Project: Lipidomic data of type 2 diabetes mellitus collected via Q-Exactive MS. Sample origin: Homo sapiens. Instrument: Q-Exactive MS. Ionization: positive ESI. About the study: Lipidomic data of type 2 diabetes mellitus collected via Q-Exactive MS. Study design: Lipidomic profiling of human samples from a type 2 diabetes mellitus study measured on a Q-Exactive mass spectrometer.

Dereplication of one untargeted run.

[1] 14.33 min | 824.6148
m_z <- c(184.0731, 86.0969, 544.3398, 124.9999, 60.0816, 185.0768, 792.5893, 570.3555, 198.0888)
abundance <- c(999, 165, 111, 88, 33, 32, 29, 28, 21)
annotation <- c("C5H15NO4P+", "C5H12N+", "C28H51NO7P+", "C2H6O4P+", NA, NA, NA, NA, NA)
Assignment: Ion formula C47H87NO8P+; adduct and structure open. Likely class: Glycerophospholipids.

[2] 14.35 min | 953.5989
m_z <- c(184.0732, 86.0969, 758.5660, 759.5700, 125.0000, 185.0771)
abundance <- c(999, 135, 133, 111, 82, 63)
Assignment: Unknown.

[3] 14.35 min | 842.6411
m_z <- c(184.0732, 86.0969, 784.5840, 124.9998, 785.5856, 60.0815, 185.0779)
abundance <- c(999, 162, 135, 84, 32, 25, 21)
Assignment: Not annotated.

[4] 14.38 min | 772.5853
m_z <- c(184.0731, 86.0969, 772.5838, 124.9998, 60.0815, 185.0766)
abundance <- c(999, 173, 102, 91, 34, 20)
annotation <- c("C5H15NO4P+", "C5H12N+", "precursor", "C2H6O4P+", NA, NA)
Assignment: Ion formula C43H83NO8P+; adduct and structure open. Likely class: Glycerophospholipids.

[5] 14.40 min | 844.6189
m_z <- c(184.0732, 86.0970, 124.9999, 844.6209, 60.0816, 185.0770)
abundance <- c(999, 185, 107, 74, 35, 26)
annotation <- c("C5H15NO4P+", "C5H12N+", "C2H6O4P+", "precursor", NA, NA)
Assignment: Lipid: PC O-42:8 (C50H86NO7P, [M+H]+). Only the total of carbons and double bonds is known.

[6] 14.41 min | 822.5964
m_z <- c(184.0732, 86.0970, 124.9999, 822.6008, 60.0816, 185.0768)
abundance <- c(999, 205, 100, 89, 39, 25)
annotation <- c("C5H15NO4P+", "C5H12N+", "C2H6O4P+", "precursor", NA, NA)
Assignment: Tentative composition C47H85NO8P+.

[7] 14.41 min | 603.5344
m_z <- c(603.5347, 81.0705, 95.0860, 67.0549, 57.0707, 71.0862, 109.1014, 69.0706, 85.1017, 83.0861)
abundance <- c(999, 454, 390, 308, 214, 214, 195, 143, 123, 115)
annotation <- c("precursor", "C6H9+", "C7H11+", "C5H7+", "C4H9+", "C5H11+", "C8H13+", "C5H9+", "C6H13+", "C6H11+")
Assignment: Likely formula C39H72O5 ([M+H-H2O]+, ion C39H71O4+). Likely class: Glycerolipids.

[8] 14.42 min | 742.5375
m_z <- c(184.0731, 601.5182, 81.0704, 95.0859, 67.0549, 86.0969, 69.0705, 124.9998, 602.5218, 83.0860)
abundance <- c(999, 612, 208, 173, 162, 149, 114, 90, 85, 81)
annotation <- c("C5H15NO4P+", NA, "C6H9+", "C7H11+", "C5H7+", "C5H12N+", "C5H9+", "C2H6O4P+", NA, "C6H11+")
Assignment: Ion formula C41H77NO8P+; adduct and structure open. Likely class: Glycerophospholipids.

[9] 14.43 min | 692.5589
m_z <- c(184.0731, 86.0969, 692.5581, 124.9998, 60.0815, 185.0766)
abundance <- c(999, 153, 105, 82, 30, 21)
annotation <- c("C5H15NO4P+", "C5H12N+", "precursor", "C2H6O4P+", NA, NA)
Assignment: [M+H]+ of PC O-30:0, C38H78NO7P (rule-based lipid annotation).

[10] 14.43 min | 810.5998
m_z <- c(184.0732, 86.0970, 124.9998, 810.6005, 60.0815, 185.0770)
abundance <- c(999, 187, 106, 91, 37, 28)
annotation <- c("C5H15NO4P+", "C5H12N+", "C2H6O4P+", "precursor", NA, NA)
Assignment: Lipid: PC 38:4 (C46H84NO8P, [M+H]+). Only the total of carbons and double bonds is known.

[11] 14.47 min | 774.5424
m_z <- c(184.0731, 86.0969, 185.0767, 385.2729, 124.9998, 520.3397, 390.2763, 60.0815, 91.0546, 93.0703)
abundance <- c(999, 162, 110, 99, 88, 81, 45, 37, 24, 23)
annotation <- c("C5H15NO4P+", "C5H12N+", NA, "C18H42O6P+", "C2H6O4P+", "C26H51NO7P+", NA, NA, NA, NA)
Assignment: Ion formula C45H77NO7P+; adduct and structure open. Likely class: Glycerophospholipids.

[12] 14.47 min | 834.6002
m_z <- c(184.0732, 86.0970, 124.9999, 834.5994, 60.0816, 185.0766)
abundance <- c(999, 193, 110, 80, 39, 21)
annotation <- c("C5H15NO4P+", "C5H12N+", "C2H6O4P+", "precursor", NA, NA)
Assignment: PC 40:6, C48H84NO8P, [M+H]+; phosphatidylcholine by its class-specific fragments.
